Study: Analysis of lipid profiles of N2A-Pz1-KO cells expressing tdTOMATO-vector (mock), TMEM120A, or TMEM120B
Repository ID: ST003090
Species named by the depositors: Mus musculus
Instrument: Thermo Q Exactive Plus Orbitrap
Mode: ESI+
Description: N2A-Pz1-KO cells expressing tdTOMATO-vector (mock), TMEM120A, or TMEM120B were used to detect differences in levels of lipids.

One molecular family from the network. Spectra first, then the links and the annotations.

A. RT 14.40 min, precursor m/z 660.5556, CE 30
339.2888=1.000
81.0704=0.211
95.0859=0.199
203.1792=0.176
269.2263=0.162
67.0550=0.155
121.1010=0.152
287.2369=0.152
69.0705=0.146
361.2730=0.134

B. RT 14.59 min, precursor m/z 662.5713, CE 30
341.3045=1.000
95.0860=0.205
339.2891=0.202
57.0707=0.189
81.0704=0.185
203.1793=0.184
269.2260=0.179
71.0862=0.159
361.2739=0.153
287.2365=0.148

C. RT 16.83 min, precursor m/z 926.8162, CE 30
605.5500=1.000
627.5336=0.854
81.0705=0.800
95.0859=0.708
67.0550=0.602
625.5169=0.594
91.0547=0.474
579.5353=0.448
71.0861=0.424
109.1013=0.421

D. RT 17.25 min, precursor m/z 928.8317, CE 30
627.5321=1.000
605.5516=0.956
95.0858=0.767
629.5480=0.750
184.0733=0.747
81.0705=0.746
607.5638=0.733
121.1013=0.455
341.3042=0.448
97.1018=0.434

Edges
C - A: 266.2605 (+C18H34O)
C - B: 264.2449 (+C18H32O)
D - B: 266.2603 (+C18H34O)

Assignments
C: Ion C59H108NO6+, likely [M+NH4]+ of C59H104O6; structure open. Class: Glycerolipids.
A: diacylglycerol; DG 18:1_20:4; C41H70O5; [M+NH4]+. Double-bond positions are not determined.
B: Level 3: DG 38:4 | C41H72O5 | [M+NH4]+.
D: Level 3: C59H106O6 | [M+NH4]+ | TG 56:4 or isomer. Sum composition; the individual chains are not resolved. Compound class: triacylglycerol.
